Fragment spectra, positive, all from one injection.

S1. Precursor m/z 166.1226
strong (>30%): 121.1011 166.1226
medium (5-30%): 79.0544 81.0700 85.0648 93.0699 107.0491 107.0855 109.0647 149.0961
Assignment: Composition C10H16NO+; not identified further. Confidence 1.00. Observed at 1.9 min.
Peak formulas, by exact mass: 79.0544 = C6H7+ loss of C4H9NO; 81.0700 = C6H9+ loss of C4H7NO; 85.0648 = C5H9O+ loss of C5H7N; 93.0699 = C7H9+ loss of C3H7NO; 107.0491 = C7H7O+ loss of C3H9N; 107.0855 = C8H11+ loss of C2H5NO; 109.0647 = C7H9O+ loss of C3H7N; 166.1226 = precursor

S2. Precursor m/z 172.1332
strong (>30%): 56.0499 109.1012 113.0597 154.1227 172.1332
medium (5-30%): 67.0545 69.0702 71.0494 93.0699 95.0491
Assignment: Composition C9H18NO2+; not identified further. Confidence 1.00. Observed at 1.9 min.
Peak formulas, by exact mass: 56.0499 = C3H6N+; 67.0545 = C5H7+; 69.0702 = C5H9+; 71.0494 = C4H7O+; 93.0699 = C7H9+ loss of C2H9NO2; 95.0491 = C6H7O+ loss of C3H11NO; 109.1012 = C8H13+ loss of CH5NO2; 113.0597 = C6H9O2+ loss of C3H9N; 154.1227 = C9H16NO+ loss of H2O; 172.1332 = precursor

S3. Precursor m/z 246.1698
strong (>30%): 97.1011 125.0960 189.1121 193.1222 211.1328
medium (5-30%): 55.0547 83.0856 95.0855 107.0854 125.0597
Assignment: C12H24NO4+; most likely C12H20O4 as [M+NH4]+. No structure assigned. Confidence 0.99. Observed at 2.1 min.
Peak formulas, by exact mass: 55.0547 = C4H7+; 83.0856 = C6H11+; 95.0855 = C7H11+; 97.1011 = C7H13+; 107.0854 = C8H11+; 125.0597 = C7H9O2+; 189.1121 = C9H17O4+ loss of C3H7N; 193.1222 = C12H17O2+ loss of 2 H2O + NH3; 211.1328 = C12H19O3+ loss of H2O + NH3

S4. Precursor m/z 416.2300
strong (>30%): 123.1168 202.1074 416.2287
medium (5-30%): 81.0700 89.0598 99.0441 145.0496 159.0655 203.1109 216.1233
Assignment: C20H34NO8+; most likely C20H33NO8 as [M+H]+. No structure assigned. Confidence 0.90. Observed at 1.9 min.
Peak formulas, by exact mass: 81.0700 = C6H9+; 89.0598 = C4H9O2+; 99.0441 = C5H7O2+; 123.1168 = C9H15+; 145.0496 = C6H9O4+; 159.0655 = C7H11O4+; 202.1074 = C9H16NO4+; 216.1233 = C10H18NO4+; 416.2287 = precursor
Structure candidates for C20H33NO8 [M+H]+, most likely first: COC(=O)CCC(=O)OC1CC(C)(C)N(CCOC(=O)CCC(=O)O)C(C)(C)C1 (in silico) (21%); none of these (79%)

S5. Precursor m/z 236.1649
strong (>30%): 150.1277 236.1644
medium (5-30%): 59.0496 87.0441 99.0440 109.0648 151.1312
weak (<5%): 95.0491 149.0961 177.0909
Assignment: Composition C14H22NO2+; not identified further. Confidence 0.99. Observed at 1.9 min.
Peak formulas, by exact mass: 59.0496 = C3H7O+; 87.0441 = C4H7O2+; 95.0491 = C6H7O+; 99.0440 = C5H7O2+; 109.0648 = C7H9O+; 150.1277 = C10H16N+ loss of C4H6O2; 177.0909 = C11H13O2+ loss of C3H9N; 236.1644 = precursor

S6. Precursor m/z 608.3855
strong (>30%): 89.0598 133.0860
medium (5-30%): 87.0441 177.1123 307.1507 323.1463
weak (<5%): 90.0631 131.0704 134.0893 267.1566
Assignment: Formula C26H54O14, ion [M+NH4]+. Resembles HO-PEG13-OH (OCCOCCOCCOCCOCCOCCOCCOCCOCCOCCOCCOCCOCCO) but not peak for peak; possibly an isomer. Observed at 2.1 min.
Peak formulas, by exact mass: 87.0441 = C4H7O2+; 89.0598 = C4H9O2+; 177.1123 = C8H17O4+

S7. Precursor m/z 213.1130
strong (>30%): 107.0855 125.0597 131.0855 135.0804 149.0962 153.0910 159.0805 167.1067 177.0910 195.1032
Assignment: Composition C11H17O4+; not identified further. Confidence 1.00. Observed at 1.8 min.
Peak formulas, by exact mass: 107.0855 = C8H11+; 125.0597 = C7H9O2+ loss of C4H8O2; 131.0855 = C10H11+ loss of CH6O4; 159.0805 = C11H11O+ loss of 3 H2O; 167.1067 = C10H15O2+ loss of CH2O2; 177.0910 = C11H13O2+ loss of 2 H2O; 195.1032 = C11H15O3+ loss of H2O

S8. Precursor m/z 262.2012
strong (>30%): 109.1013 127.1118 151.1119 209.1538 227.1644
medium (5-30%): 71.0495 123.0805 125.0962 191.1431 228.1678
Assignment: C13H28NO4+; most likely C13H24O4 as [M+NH4]+. No structure assigned. Confidence 0.98. Observed at 2.1 min.
Peak formulas, by exact mass: 71.0495 = C4H7O+; 109.1013 = C8H13+; 127.1118 = C8H15O+; 151.1119 = C10H15O+; 191.1431 = C13H19O+ loss of H9NO3; 209.1538 = C13H21O2+ loss of 2 H2O + NH3; 227.1644 = C13H23O3+ loss of H2O + NH3
Structure candidates for C13H24O4 [M+NH4]+, most likely first: CC(=O)CCC(O)C1(C)CCC(C(C)(C)O)O1 (11%); none of these (89%)

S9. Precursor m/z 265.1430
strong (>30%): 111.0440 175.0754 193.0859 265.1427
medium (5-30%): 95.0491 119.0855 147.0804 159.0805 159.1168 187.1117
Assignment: Composition C15H21O4+; not identified further. Confidence 1.00. Observed at 1.8 min.
Peak formulas, by exact mass: 95.0491 = C6H7O+; 111.0440 = C6H7O2+; 119.0855 = C9H11+; 147.0804 = C10H11O+; 159.0805 = C11H11O+; 159.1168 = C12H15+; 175.0754 = C11H11O2+ loss of C4H10O2; 187.1117 = C13H15O+ loss of C2H6O3; 193.0859 = C11H13O3+ loss of C4H8O; 265.1427 = precursor

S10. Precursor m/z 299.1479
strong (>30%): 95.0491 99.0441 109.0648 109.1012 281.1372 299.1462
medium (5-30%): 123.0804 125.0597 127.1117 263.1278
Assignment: Composition C15H23O6+; not identified further. Confidence 1.00. Observed at 2.0 min.
Peak formulas, by exact mass: 95.0491 = C6H7O+; 99.0441 = C5H7O2+; 109.0648 = C7H9O+; 109.1012 = C8H13+; 125.0597 = C7H9O2+; 127.1117 = C8H15O+; 263.1278 = C15H19O4+ loss of 2 H2O; 281.1372 = C15H21O5+ loss of H2O; 299.1462 = precursor

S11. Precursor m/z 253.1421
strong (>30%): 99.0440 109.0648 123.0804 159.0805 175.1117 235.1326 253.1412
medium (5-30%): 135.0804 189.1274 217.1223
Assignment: Composition C14H21O4+; not identified further. Confidence 1.00. Observed at 1.8 min.
Peak formulas, by exact mass: 99.0440 = C5H7O2+; 109.0648 = C7H9O+; 159.0805 = C11H11O+ loss of C3H10O3; 175.1117 = C12H15O+ loss of C2H6O3; 189.1274 = C13H17O+ loss of CH2O2 + H2O; 217.1223 = C14H17O2+ loss of 2 H2O; 235.1326 = C14H19O3+ loss of H2O; 253.1412 = precursor

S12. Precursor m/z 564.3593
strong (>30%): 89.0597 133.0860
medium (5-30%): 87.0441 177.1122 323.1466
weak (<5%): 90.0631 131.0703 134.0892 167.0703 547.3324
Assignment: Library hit: dodecaethylene glycol; C24H50O13; [M+NH4]+; OCCOCCOCCOCCOCCOCCOCCOCCOCCOCCOCCOCCO. Observed at 2.1 min.
Peak formulas, by exact mass: 87.0441 = C4H7O2+; 89.0597 = C4H9O2+ (*CCOCCO); 131.0703 = C6H11O3+; 177.1122 = C8H17O4+ (*CCOCCOCCOCCO); 547.3324 = C24H51O13+ loss of NH3

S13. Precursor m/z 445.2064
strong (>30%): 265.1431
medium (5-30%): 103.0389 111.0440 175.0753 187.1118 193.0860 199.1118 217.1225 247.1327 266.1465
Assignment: C21H32O10, [M+H]+, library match (level 2). SMILES CC(C=CC1(O)C2(C)COC1(C)CC(OC1OC(CO)C(O)C(O)C1O)C2)=CC(=O)O No standard was run, so an isomer is possible. Compound class: Prenol lipids. Observed at 1.8 min.
Peak formulas, by exact mass: 111.0440 = C6H7O2+; 175.0753 = C11H11O2+; 187.1118 = C13H15O+; 193.0860 = C11H13O3+; 199.1118 = C14H15O+; 217.1225 = C14H17O2+; 247.1327 = C15H19O3+; 265.1431 = C15H21O4+

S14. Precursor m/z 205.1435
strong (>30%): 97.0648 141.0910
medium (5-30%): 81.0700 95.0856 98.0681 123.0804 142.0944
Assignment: C10H21O4+; most likely C10H20O4 as [M+H]+. No structure assigned. Confidence 0.99. Observed at 2.0 min.
Peak formulas, by exact mass: 81.0700 = C6H9+; 95.0856 = C7H11+; 97.0648 = C6H9O+; 141.0910 = C8H13O2+ loss of C2H8O2

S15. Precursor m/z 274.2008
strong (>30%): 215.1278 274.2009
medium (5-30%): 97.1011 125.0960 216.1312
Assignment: C14H28NO4+; most likely C14H28NO4 as [M]+. No structure assigned. Class: Organonitrogen compounds. Confidence 0.97. Observed at 1.9 min.
Peak formulas, by exact mass: 97.1011 = C7H13+; 215.1278 = C11H19O4+ loss of C3H9N; 274.2009 = precursor
Structure candidates for C14H28NO4 [M]+, most likely first: 2-(8-carboxyoctanoyloxy)ethyl-trimethylazanium, C[N+](C)(C)CCOC(=O)CCCCCCCC(=O)O (in silico) (21%); none of these (79%)

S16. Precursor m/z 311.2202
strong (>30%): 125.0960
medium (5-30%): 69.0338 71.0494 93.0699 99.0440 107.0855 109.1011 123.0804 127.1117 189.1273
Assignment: Composition C18H31O4+; not identified further. Confidence 1.00. Observed at 2.1 min.
Peak formulas, by exact mass: 69.0338 = C4H5O+; 71.0494 = C4H7O+; 93.0699 = C7H9+; 99.0440 = C5H7O2+; 107.0855 = C8H11+; 109.1011 = C8H13+; 127.1117 = C8H15O+

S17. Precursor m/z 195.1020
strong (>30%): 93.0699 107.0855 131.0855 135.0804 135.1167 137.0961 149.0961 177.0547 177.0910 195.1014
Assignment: Composition C11H15O3+; not identified further. Confidence 1.00. Observed at 1.9 min.
Peak formulas, by exact mass: 93.0699 = C7H9+; 107.0855 = C8H11+ loss of C3H4O3; 131.0855 = C10H11+ loss of CH2O2 + H2O; 177.0910 = C11H13O2+ loss of H2O; 195.1014 = precursor

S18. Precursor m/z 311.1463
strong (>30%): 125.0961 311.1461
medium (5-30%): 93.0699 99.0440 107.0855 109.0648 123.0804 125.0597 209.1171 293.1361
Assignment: C14H24NaO6+; most likely C14H24O6 as [M+Na]+. No structure assigned. Confidence 0.92. Observed at 1.9 min.
Peak formulas, by exact mass: 93.0699 = C7H9+; 99.0440 = C5H7O2+; 107.0855 = C8H11+; 109.0648 = C7H9O+; 125.0597 = C7H9O2+; 209.1171 = C12H17O3+; 293.1361 = C14H22NaO5+ loss of H2O; 311.1461 = precursor

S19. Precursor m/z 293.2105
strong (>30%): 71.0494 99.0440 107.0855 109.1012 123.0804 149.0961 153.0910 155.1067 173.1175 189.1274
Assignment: Composition C18H29O3+; not identified further. Confidence 1.00. Observed at 2.0 min.
Peak formulas, by exact mass: 71.0494 = C4H7O+; 99.0440 = C5H7O2+; 107.0855 = C8H11+; 109.1012 = C8H13+; 155.1067 = C9H15O2+; 173.1175 = C9H17O3+; 189.1274 = C13H17O+

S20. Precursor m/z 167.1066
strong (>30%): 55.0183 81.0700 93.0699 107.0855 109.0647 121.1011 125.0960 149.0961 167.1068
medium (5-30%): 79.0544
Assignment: Composition C10H15O2+; not identified further. Confidence 1.00. Observed at 1.9 min.
Peak formulas, by exact mass: 55.0183 = C3H3O+; 79.0544 = C6H7+ loss of C4H8O2; 81.0700 = C6H9+ loss of C4H6O2; 93.0699 = C7H9+ loss of C3H6O2; 107.0855 = C8H11+ loss of C2H4O2; 109.0647 = C7H9O+ loss of C3H6O; 167.1068 = precursor

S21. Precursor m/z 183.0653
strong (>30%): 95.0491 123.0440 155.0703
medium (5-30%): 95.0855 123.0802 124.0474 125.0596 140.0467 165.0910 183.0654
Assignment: C9H11O4+; most likely C9H10O4 as [M+H]+. No structure assigned. Confidence 0.97. Observed at 2.0 min.
Peak formulas, by exact mass: 95.0491 = C6H7O+ loss of C3H4O3; 95.0855 = C7H11+ loss of C2O4; 123.0440 = C7H7O2+ loss of C2H4O2; 125.0596 = C7H9O2+ loss of C2H2O2; 155.0703 = C8H11O3+ loss of CO; 183.0654 = precursor
Structure candidates for C9H10O4 [M+H]+, most likely first: Syringaldehyde, COc1cc(C=O)cc(OC)c1O (29%); 5-hydroxy-2,4-dimethoxybenzaldehyde, COc1cc(OC)c(C=O)cc1O (3%); 4-hydroxy-2,5-dimethoxybenzaldehyde, COc1cc(C=O)c(OC)cc1O (3%); none of these (65%)

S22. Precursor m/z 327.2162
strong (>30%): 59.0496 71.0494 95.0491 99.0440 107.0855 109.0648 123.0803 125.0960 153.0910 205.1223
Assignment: Composition C18H31O5+; not identified further. This ion alone may not settle the call. Confidence 0.96. Observed at 2.1 min.
Peak formulas, by exact mass: 59.0496 = C3H7O+; 71.0494 = C4H7O+; 95.0491 = C6H7O+; 99.0440 = C5H7O2+; 107.0855 = C8H11+; 109.0648 = C7H9O+

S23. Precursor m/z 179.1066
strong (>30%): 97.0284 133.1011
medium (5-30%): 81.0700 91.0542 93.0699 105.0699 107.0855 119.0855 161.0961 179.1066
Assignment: Composition C11H15O2+; not identified further. Confidence 1.00. Observed at 2.1 min.
Peak formulas, by exact mass: 81.0700 = C6H9+ loss of C5H6O2; 91.0542 = C7H7+ loss of C4H8O2; 93.0699 = C7H9+ loss of C4H6O2; 97.0284 = C5H5O2+ loss of C6H10; 105.0699 = C8H9+ loss of C3H6O2; 107.0855 = C8H11+ loss of C3H4O2; 119.0855 = C9H11+ loss of C2H4O2; 161.0961 = C11H13O+ loss of H2O; 179.1066 = precursor

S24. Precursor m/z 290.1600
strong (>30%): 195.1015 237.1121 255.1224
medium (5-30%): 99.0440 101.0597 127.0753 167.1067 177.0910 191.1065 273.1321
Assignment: C13H24NO6+; most likely C13H20O6 as [M+NH4]+. No structure assigned. Confidence 0.99. Observed at 1.9 min.
Peak formulas, by exact mass: 99.0440 = C5H7O2+; 101.0597 = C5H9O2+; 127.0753 = C7H11O2+; 167.1067 = C10H15O2+; 177.0910 = C11H13O2+; 191.1065 = C12H15O2+ loss of CH9NO4; 195.1015 = C11H15O3+ loss of C2H9NO3; 237.1121 = C13H17O4+ loss of 2 H2O + NH3; 255.1224 = C13H19O5+ loss of H2O + NH3; 273.1321 = C13H21O6+ loss of NH3

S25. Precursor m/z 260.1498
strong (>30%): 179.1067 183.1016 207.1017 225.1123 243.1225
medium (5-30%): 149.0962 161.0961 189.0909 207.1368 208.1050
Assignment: C12H22NO5+; most likely C12H18O5 as [M+NH4]+. No structure assigned. Confidence 0.98. Observed at 2.0 min.
Peak formulas, by exact mass: 161.0961 = C11H13O+ loss of CH9NO4; 179.1067 = C11H15O2+ loss of CH7NO3; 183.1016 = C10H15O3+ loss of C2H7NO2; 189.0909 = C12H13O2+ loss of H9NO3; 207.1017 = C12H15O3+ loss of 2 H2O + NH3; 225.1123 = C12H17O4+ loss of H2O + NH3; 243.1225 = C12H19O5+ loss of NH3

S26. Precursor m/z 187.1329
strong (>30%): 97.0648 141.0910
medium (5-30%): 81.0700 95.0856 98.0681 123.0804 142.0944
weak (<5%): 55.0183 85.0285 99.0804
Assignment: C10H19O3+; most likely C10H18O3 as [M+H]+. No structure assigned. Confidence 0.96. Observed at 2.0 min.
Peak formulas, by exact mass: 81.0700 = C6H9+; 95.0856 = C7H11+ loss of C3H8O3; 97.0648 = C6H9O+ loss of C4H10O2; 141.0910 = C8H13O2+ loss of C2H6O
Structure candidates for C10H18O3 [M+H]+, most likely first: ethyl 3-(oxan-3-yl)propanoate, CCOC(=O)CCC1CCCOC1 (9%); ethyl 2-(2-methyloxan-4-yl)acetate, CCOC(=O)CC1CCOC(C)C1 (4%); none of these (87%)

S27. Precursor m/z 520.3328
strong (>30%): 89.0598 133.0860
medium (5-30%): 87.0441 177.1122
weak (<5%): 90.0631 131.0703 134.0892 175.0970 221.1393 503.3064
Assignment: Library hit: undecaethylene glycol; C22H46O12; [M+NH4]+; OCCOCCOCCOCCOCCOCCOCCOCCOCCOCCOCCO. Belongs to Organic oxygen compounds / Organooxygen compounds. Observed at 2.0 min.
Peak formulas, by exact mass: 87.0441 = C4H7O2+; 89.0598 = C4H9O2+ (*CCOCCO); 131.0703 = C6H11O3+; 175.0970 = C8H15O4+; 177.1122 = C8H17O4+ (*CCOCCOCCOCCO); 221.1393 = C10H21O5+ (*CCOCCOCCOCCOCCO); 503.3064 = C22H47O12+ loss of NH3

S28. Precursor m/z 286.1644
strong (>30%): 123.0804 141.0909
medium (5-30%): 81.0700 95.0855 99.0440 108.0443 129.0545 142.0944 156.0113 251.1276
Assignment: C14H24NO5+; most likely C14H20O5 as [M+NH4]+. No structure assigned. Confidence 0.98. Observed at 2.1 min.
Peak formulas, by exact mass: 81.0700 = C6H9+; 95.0855 = C7H11+; 99.0440 = C5H7O2+; 129.0545 = C6H9O3+; 141.0909 = C8H13O2+; 251.1276 = C14H19O4+ loss of H2O + NH3
Structure candidates for C14H20O5 [M+NH4]+, most likely first: CC1(C2CCC(C3(C)CCC(=O)O3)O2)CCC(=O)O1 (10%); none of these (90%)

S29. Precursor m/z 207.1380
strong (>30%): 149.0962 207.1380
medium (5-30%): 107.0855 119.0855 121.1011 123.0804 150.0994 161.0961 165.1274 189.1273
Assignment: Composition C13H19O2+; not identified further. Confidence 1.00. Observed at 1.9 min.
Peak formulas, by exact mass: 107.0855 = C8H11+; 119.0855 = C9H11+ loss of C4H8O2; 161.0961 = C11H13O+ loss of C2H6O; 165.1274 = C11H17O+ loss of C2H2O; 189.1273 = C13H17O+ loss of H2O; 207.1380 = precursor

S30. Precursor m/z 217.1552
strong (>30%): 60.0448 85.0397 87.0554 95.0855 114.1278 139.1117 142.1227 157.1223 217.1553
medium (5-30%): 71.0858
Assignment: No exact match. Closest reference: prima-1, O=C1C2CCN(CC2)C1(CO)CO ([M+NH4]+ 203.1390), shifted by +14.0157 (+CH2). 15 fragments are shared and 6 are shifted. Formula C10H17NO3, [M+NH4]+. Treat the relationship as a lead only. Observed at 2.1 min.
Peak formulas, by exact mass: 60.0448 = C2H6NO+; 71.0858 = C5H11+; 85.0397 = C3H5N2O+; 87.0554 = C3H7N2O+; 95.0855 = C7H11+; 114.1278 = C7H16N+; 139.1117 = C9H15O+ loss of CH6N2O2; 142.1227 = C8H16NO+ loss of C2H5NO2; 157.1223 = C9H17O2+ loss of CH4N2O; 217.1553 = precursor

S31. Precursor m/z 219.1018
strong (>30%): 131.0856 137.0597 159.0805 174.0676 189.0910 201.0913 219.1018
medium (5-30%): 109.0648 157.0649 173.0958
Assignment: Composition C13H15O3+; not identified further. Confidence 1.00. Observed at 2.0 min.
Peak formulas, by exact mass: 109.0648 = C7H9O+; 131.0856 = C10H11+ loss of C3H4O3; 137.0597 = C8H9O2+ loss of C5H6O; 157.0649 = C11H9O+ loss of C2H6O2; 159.0805 = C11H11O+ loss of C2H4O2; 173.0958 = C12H13O+ loss of CH2O2; 189.0910 = C12H13O2+ loss of CH2O; 201.0913 = C13H13O2+ loss of H2O; 219.1018 = precursor

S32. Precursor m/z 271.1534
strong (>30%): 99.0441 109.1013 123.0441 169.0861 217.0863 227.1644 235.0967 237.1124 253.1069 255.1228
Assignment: Composition C14H23O5+; not identified further. This ion alone may not settle the call. Confidence 0.96. Observed at 2.1 min.
Peak formulas, by exact mass: 99.0441 = C5H7O2+; 109.1013 = C8H13+; 123.0441 = C7H7O2+; 169.0861 = C9H13O3+; 227.1644 = C13H23O3+ loss of CO2; 237.1124 = C13H17O4+ loss of CH6O; 255.1228 = C13H19O5+ loss of CH4

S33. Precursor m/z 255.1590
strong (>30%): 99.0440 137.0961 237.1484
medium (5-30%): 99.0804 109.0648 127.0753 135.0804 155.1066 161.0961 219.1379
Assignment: Composition C14H23O4+; not identified further. Confidence 0.93. Observed at 2.0 min.
Peak formulas, by exact mass: 99.0440 = C5H7O2+; 99.0804 = C6H11O+; 109.0648 = C7H9O+; 127.0753 = C7H11O2+; 155.1066 = C9H15O2+; 161.0961 = C11H13O+ loss of C3H10O3; 219.1379 = C14H19O2+ loss of 2 H2O; 237.1484 = C14H21O3+ loss of H2O

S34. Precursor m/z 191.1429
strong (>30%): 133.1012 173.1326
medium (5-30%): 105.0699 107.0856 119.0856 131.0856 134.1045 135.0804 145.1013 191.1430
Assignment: Composition C13H19O+; not identified further. Confidence 1.00. Observed at 2.0 min.
Peak formulas, by exact mass: 105.0699 = C8H9+ loss of C5H10O; 107.0856 = C8H11+ loss of C5H8O; 119.0856 = C9H11+ loss of C4H8O; 131.0856 = C10H11+ loss of C3H8O; 145.1013 = C11H13+ loss of C2H6O; 173.1326 = C13H17+ loss of H2O; 191.1430 = precursor

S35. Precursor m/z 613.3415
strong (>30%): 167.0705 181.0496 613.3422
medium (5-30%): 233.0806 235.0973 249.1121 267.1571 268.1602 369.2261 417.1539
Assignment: [M+Na]+ of C26H54O14: HO-PEG13-OH, OCCOCCOCCOCCOCCOCCOCCOCCOCCOCCOCCOCCOCCO. Class: Organooxygen compounds. This ion alone may not settle the call. Confidence 0.91. Observed at 2.1 min.
Peak formulas, by exact mass: 167.0705 = C9H11O3+; 181.0496 = C9H9O4+; 233.0806 = C13H13O4+; 235.0973 = C13H15O4+; 249.1121 = C14H17O4+; 613.3422 = precursor

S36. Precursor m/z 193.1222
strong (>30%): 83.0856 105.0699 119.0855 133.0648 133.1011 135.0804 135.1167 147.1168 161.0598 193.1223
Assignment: Composition C12H17O2+; not identified further. Confidence 0.99. Observed at 1.9 min.
Peak formulas, by exact mass: 83.0856 = C6H11+; 105.0699 = C8H9+ loss of C4H8O2; 119.0855 = C9H11+ loss of C3H6O2; 133.0648 = C9H9O+ loss of C3H8O; 135.1167 = C10H15+ loss of C2H2O2; 147.1168 = C11H15+ loss of CH2O2; 193.1223 = precursor

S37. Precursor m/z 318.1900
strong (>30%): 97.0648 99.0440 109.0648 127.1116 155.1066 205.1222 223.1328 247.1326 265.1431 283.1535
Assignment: C15H28NO6+; most likely C15H24O6 as [M+NH4]+. No structure assigned. Confidence 0.95. Observed at 1.9 min.
Peak formulas, by exact mass: 97.0648 = C6H9O+; 99.0440 = C5H7O2+; 109.0648 = C7H9O+; 127.1116 = C8H15O+; 155.1066 = C9H15O2+; 205.1222 = C13H17O2+; 223.1328 = C13H19O3+ loss of C2H9NO3; 247.1326 = C15H19O3+ loss of H9NO3; 265.1431 = C15H21O4+ loss of 2 H2O + NH3; 283.1535 = C15H23O5+ loss of H2O + NH3

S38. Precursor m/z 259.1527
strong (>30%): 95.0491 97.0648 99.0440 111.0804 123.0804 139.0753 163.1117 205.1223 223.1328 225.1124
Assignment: Composition C13H23O5+; not identified further. Confidence 0.99. Observed at 1.8 min.
Peak formulas, by exact mass: 95.0491 = C6H7O+; 97.0648 = C6H9O+; 99.0440 = C5H7O2+; 111.0804 = C7H11O+; 139.0753 = C8H11O2+; 163.1117 = C11H15O+ loss of C2H8O4; 205.1223 = C13H17O2+ loss of 3 H2O; 223.1328 = C13H19O3+ loss of 2 H2O; 225.1124 = C12H17O4+ loss of CH6O

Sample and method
Source: Homo sapiens
MS platform: Q Exactive
Study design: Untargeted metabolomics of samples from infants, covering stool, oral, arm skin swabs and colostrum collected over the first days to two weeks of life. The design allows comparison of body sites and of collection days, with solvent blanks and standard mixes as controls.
Material: oral cavity swab
Method: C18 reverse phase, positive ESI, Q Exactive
Time: day 3
Extract: ethanol-water (9:1)
Tags: SEED, untargeted metabolomics, fecal
Accession: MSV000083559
